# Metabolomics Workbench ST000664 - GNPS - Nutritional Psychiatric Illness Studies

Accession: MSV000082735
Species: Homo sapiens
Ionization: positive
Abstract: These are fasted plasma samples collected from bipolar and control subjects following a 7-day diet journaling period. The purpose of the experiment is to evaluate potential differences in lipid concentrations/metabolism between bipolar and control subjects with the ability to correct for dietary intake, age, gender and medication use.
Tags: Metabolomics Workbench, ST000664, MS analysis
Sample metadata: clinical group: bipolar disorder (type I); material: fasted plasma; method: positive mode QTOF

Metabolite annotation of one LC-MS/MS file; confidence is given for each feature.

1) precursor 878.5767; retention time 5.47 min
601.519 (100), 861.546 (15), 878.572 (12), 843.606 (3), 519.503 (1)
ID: C45H85NO13P+; most likely C45H81O13P as [M+NH4]+. No structure assigned. (p = 0.99).
Fragment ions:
- 601.519: C39H69O4+
- 861.546: C45H82O13P+
- 878.572: C45H85NO13P+ precursor

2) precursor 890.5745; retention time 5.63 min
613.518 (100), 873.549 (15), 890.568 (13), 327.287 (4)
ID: C46H85NO13P+; most likely C46H81O13P as [M+NH4]+. No structure assigned. Class: Glycerophospholipids. (p = 0.99).
Fragment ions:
- 613.518: C40H69O4+
- 873.549: C46H82O13P+
- 890.568: C46H85NO13P+ precursor

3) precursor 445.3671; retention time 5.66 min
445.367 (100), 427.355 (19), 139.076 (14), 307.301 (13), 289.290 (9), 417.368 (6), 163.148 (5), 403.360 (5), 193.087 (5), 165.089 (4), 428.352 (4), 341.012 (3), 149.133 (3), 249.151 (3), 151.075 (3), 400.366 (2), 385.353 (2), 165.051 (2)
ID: Ion formula C29H49O3+; adduct and structure open. (p = 0.98).
Fragment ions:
- 139.076: C8H11O2+
- 149.133: C11H17+
- 151.075: C9H11O2+
- 163.148: C12H19+
- 193.087: C11H13O3+
- 289.290: C21H37+
- 307.301: C21H39O+
- 403.360: C27H47O2+
- 427.355: C29H47O2+
- 445.367: C29H49O3+ precursor

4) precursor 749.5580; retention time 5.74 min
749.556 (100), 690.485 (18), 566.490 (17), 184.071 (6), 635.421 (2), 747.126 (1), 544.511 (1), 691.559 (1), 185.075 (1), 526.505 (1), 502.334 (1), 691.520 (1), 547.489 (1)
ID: C41H79N2NaO6P+; most likely C41H79N2O6P as [M+Na]+. No structure assigned. Class: Sphingolipids. (p = 0.98).
Fragment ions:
- 635.421: C33H61N2NaO6P+
- 690.485: C38H70NNaO6P+
- 749.556: C41H79N2NaO6P+ precursor

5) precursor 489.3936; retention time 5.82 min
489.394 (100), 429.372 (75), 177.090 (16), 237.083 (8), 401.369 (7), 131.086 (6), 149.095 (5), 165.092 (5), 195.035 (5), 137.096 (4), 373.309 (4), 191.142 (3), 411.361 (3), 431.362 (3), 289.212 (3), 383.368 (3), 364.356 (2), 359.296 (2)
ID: Ion formula C31H53O4+; adduct and structure open. Class: Prenol lipids. (p = 0.93).
Fragment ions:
- 131.086: C10H11+
- 137.096: C9H13O+
- 149.095: C10H13O+
- 165.092: C10H13O2+
- 177.090: C11H13O2+
- 191.142: C13H19O+
- 373.309: C25H41O2+
- 411.361: C29H47O+
- 429.372: C29H49O2+
- 489.394: C31H53O4+ precursor

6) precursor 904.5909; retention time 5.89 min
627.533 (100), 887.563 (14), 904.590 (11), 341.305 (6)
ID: C47H87NO13P+; most likely C47H83O13P as [M+NH4]+. No structure assigned. Class: Glycerophospholipids. (p = 0.99).
Fragment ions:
- 341.305: C21H41O3+
- 627.533: C41H71O4+
- 887.563: C47H84O13P+
- 904.590: C47H87NO13P+ precursor

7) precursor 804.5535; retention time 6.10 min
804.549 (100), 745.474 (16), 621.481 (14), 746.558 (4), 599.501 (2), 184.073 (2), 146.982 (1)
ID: C44H80NNaO8P+; most likely C44H80NO8P as [M+Na]+. No structure assigned. (p = 0.91).
Fragment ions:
- 146.982: C2H5NaO4P+
- 745.474: C41H71NaO8P+
- 804.549: C44H80NNaO8P+ precursor

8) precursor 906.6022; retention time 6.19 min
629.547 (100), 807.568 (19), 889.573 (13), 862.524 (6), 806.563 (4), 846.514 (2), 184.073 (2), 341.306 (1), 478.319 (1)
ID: phosphatidylinositol; PI 38:3; C47H85O13P; [M+NH4]+.
